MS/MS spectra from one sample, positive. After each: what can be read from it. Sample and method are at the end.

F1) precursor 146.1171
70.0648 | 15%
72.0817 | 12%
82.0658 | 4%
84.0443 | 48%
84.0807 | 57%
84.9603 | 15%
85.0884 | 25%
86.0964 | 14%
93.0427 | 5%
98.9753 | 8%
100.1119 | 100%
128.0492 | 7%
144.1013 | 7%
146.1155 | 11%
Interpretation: Fragment formulas: 100.1119 C6H14N+, 84.0807 C5H10N+. Ion formula C7H16NO2+; adduct and structure open. Estimated probability 1.00. Eluted at 18 s.

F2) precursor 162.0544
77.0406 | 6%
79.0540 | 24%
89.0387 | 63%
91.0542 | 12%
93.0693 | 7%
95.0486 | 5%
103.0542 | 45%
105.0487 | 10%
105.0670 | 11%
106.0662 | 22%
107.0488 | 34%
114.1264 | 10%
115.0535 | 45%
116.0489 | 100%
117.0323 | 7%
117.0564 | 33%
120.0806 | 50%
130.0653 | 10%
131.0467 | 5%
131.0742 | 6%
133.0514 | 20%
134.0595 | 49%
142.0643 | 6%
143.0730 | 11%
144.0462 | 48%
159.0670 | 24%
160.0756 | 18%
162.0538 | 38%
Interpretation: Assigned ions: 134.0595 C8H8NO+, 116.0489 C8H6N+, 107.0488 C7H7O+, 103.0542 C8H7+, 89.0387 C7H5+, 79.0540 C6H7+. Ion formula C9H8NO2+; adduct and structure open. May be an in-source fragment. Estimated probability 1.00. Eluted at 34 s.

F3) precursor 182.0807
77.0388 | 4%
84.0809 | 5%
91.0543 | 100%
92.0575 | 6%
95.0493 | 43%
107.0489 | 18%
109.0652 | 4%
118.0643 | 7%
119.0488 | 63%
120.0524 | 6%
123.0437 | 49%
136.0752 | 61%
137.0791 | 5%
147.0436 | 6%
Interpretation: C9H11NO3, seen as [M+H]+. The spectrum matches Tyrosine, NC(Cc1ccc(O)cc1)C(=O)O (MSI level 2). Eluted at 21 s.

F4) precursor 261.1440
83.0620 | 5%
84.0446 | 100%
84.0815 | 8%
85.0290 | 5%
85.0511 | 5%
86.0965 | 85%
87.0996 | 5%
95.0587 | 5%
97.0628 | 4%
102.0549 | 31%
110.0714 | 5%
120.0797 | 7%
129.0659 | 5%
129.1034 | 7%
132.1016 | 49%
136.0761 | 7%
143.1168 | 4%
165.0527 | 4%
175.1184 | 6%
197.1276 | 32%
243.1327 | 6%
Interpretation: C11H21N2O5+; most likely C11H20N2O5 as [M+H]+. No structure assigned. Estimated probability 0.98. Eluted at 54 s.
Chance of each structure for C11H20N2O5 [M+H]+: Glu-Leu, CC(C)CC(NC(=O)C(N)CCC(=O)O)C(=O)O 0.50; glutamylisoleucine, CCC(C)C(NC(=O)C(N)CCC(=O)O)C(=O)O 0.04; something else 0.46

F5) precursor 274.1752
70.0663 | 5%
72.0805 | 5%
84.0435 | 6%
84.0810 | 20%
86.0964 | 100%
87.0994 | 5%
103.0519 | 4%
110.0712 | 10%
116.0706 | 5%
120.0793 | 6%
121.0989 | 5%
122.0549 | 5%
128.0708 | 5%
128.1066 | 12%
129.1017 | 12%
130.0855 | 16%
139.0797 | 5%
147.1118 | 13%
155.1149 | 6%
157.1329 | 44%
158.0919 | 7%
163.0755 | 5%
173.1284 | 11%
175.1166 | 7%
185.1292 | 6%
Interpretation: C12H24N3O4+; most likely C12H23N3O4 as [M+H]+. No structure assigned. Class: Polypeptides. Estimated probability 0.95. Eluted at 45 s.
Chance of each structure for C12H23N3O4 [M+H]+: Ile-Ala-Ala, CCC(C)C(N)C(=O)NC(C)C(=O)NC(C)C(=O)O 0.15; Leu-Ala-Ala, CC(C)CC(N)C(=O)NC(C)C(=O)NC(C)C(=O)O 0.11; something else 0.74

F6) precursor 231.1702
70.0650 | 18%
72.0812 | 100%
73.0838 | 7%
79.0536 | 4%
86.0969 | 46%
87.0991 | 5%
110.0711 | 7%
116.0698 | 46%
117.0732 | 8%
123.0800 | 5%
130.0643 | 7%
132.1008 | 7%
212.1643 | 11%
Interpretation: C11H23N2O3+; most likely C11H22N2O3 as [M+H]+. No structure assigned. Estimated probability 0.97. Eluted at 99 s.

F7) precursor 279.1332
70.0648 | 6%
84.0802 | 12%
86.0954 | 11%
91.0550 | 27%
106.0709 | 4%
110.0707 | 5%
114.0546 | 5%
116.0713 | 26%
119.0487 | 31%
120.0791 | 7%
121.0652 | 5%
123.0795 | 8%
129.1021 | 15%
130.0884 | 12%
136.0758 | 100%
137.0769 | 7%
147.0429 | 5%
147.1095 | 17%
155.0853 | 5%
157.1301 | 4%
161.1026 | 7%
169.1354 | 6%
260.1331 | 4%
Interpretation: Diagnostic: 136.0758 tyrosine immonium, 91.0550 benzyl/tropylium. Formula C14H18N2O4, ion [M+H]+. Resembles tyrosyl-proline (NC(Cc1ccc(O)cc1)C(=O)N1CCCC1C(=O)O) but not peak for peak; possibly an isomer. Eluted at 60 s.

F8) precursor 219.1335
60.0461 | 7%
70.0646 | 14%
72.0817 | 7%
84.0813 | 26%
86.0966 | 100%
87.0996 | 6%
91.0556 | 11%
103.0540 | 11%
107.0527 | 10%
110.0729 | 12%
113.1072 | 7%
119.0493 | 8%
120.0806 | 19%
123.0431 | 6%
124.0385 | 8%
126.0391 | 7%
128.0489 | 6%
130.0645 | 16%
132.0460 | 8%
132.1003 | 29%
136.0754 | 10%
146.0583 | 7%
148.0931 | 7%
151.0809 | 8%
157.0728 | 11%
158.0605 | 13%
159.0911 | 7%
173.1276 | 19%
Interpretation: Peaks explained: 86.0966 C5H12N+, 84.0813 C5H10N+. C9H19N2O4+; most likely C9H18N2O4 as [M+H]+. No structure assigned. Estimated probability 0.95. Eluted at 40 s.
Chance of each structure for C9H18N2O4 [M+H]+: Serylleucine, CC(C)CC(NC(=O)C(N)CO)C(=O)O 0.18; Ser-Ile, CCC(C)C(NC(=O)C(N)CO)C(=O)O 0.06; Leu-Ser, CC(C)CC(N)C(=O)NC(CO)C(=O)O 0.03; something else 0.73

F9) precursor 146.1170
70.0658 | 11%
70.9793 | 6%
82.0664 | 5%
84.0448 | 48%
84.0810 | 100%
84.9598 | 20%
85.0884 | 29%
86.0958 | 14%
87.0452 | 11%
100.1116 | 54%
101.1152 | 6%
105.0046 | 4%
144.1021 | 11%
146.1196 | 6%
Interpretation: Ion formula C7H16NO2+; adduct and structure open. Estimated probability 1.00. Eluted at 17 s.

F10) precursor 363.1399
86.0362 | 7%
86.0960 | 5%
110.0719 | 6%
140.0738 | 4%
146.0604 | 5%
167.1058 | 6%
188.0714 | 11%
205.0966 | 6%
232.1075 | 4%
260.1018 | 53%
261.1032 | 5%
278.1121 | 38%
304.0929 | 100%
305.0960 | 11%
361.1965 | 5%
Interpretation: No confident match or formula. Eluted at 76 s.

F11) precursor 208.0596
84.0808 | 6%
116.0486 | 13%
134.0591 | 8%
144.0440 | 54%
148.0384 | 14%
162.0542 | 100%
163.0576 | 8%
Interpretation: C10H10NO4+; most likely C10H9NO4 as [M+H]+. No structure assigned. Class: Indoles and derivatives. Estimated probability 0.98. Eluted at 62 s.
Chance of each structure for C10H9NO4 [M+H]+: 2-(7-hydroxy-2-oxo-1,3-dihydroindol-3-yl)acetic acid, O=C(O)CC1C(=O)Nc2c(O)cccc21 0.14; 2-(6-hydroxy-2-oxo-1,3-dihydroindol-3-yl)acetic acid, O=C(O)CC1C(=O)Nc2cc(O)ccc21 0.05; 2-(5-hydroxy-2-oxo-1,3-dihydroindol-3-yl)acetic acid, O=C(O)CC1C(=O)Nc2ccc(O)cc21 (in silico) 0.03; something else 0.78

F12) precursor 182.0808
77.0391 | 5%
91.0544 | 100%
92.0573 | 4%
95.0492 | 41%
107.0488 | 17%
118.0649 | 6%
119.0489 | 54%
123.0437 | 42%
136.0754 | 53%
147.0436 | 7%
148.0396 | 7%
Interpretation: The precursor loses CH2O2 (formic acid (or H2O + CO)) to 136.0754, C2H5NO2 (glycine) to 107.0488. Marker ions: 136.0754 tyrosine immonium, 107.0488 hydroxybenzyl, 91.0544 benzyl/tropylium. Level 2: Tyrosine | C9H11NO3 | [M+H]+ | NC(Cc1ccc(O)cc1)C(=O)O. Eluted at 24 s.

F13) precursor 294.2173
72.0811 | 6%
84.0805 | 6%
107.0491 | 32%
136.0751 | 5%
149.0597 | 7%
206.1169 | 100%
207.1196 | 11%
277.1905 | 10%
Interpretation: Fragments: 277.1905 C16H25N2O2+, 206.1169 C12H16NO2+, 149.0597 C9H9O2+, 107.0491 C7H7O+. Ion formula probably C16H28N3O2+. Estimated probability 0.64. Eluted at 29 s.

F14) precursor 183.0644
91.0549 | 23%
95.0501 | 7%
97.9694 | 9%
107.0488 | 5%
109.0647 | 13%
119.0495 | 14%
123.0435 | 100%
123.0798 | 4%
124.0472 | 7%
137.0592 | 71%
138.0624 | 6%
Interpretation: C9H11O4+; most likely C9H10O4 as [M+H]+. No structure assigned. Estimated probability 1.00. Eluted at 96 s.
Chance of each structure for C9H10O4 [M+H]+: 3,5-Dihydroxyphenylpropionoic acid, O=C(O)CCc1cc(O)cc(O)c1 0.29; O=C(O)CCC1=CC(=O)C(O)C=C1 (in silico) 0.03; Hydroxyphenyllactic acid, O=C(O)C(O)Cc1ccc(O)cc1 0.03; something else 0.65

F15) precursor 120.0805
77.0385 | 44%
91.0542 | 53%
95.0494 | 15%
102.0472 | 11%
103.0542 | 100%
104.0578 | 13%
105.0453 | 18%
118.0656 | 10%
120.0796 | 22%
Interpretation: Fragment formulas: 103.0542 C8H7+, 91.0542 C7H7+, 77.0385 C6H5+. Ion formula C8H10N+; adduct and structure open. Estimated probability 1.00. Eluted at 35 s.

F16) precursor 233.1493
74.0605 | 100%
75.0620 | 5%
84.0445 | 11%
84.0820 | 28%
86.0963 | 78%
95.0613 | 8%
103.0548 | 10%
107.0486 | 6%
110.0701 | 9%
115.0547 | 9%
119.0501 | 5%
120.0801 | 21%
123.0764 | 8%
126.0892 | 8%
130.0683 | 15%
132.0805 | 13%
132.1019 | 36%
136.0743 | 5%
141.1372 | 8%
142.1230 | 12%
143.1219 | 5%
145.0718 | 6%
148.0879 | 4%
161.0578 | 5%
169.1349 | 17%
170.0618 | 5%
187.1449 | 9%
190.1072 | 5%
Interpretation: C10H21N2O4+; most likely C10H20N2O4 as [M+H]+. No structure assigned. Estimated probability 0.95. Eluted at 51 s.
Chance of each structure for C10H20N2O4 [M+H]+: Thr-Ile, CCC(C)C(NC(=O)C(N)C(C)O)C(=O)O 0.18; Threonylleucine, CC(C)CC(NC(=O)C(N)C(C)O)C(=O)O 0.06; something else 0.76

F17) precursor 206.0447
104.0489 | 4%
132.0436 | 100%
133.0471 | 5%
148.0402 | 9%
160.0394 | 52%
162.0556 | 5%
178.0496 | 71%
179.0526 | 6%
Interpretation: Assigned ions: 178.0496 C9H8NO3+, 160.0394 C9H6NO2+, 132.0436 C8H6NO+. Neutral formula C10H7NO4 ([M+H]+); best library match xanthurenic acid, SMILES O=C(O)c1cc(=O)c2cccc(O)c2[nH]1. Eluted at 99 s.

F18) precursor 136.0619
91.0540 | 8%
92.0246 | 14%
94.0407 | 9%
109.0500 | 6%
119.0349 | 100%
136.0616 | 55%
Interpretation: The precursor loses H3N (ammonia) to 119.0349. [M+H]+ of Adenine (C5H5N5); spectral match. Nc1ncnc2[nH]cnc12. Eluted at 20 s.

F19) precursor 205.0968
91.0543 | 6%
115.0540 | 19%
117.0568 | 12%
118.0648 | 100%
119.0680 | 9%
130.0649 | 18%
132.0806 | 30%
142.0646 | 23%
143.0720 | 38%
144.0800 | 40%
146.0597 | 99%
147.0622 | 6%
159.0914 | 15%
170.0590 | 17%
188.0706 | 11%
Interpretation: Neutral formula C11H12N2O2 ([M+H]+); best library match Tryptophan, SMILES c1cccc2c(CC(N)C(=O)O)c[nH]c12. Eluted at 71 s.

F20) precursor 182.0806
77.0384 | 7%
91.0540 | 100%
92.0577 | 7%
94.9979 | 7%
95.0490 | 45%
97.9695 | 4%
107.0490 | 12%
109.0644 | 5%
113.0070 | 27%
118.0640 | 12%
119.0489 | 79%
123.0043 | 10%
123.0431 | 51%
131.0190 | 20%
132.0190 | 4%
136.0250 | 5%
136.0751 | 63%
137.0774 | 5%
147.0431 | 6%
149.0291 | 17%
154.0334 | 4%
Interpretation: Formula C9H11NO3, ion [M+H]+. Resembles Tyrosine (NC(Cc1ccc(O)cc1)C(=O)O) but not peak for peak; possibly an isomer. Eluted at 19 s.

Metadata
Organism or sample type: Mus musculus
Acquired on: maXis
Preparation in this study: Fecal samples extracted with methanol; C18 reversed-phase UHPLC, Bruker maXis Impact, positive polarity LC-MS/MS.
Sample: material: feces; method: C18 RP-UHPLC, positive mode, maXis Impact; extract: methanol
Study: SEED Mouse Fecal
Tags: mouse, fecal, SEED
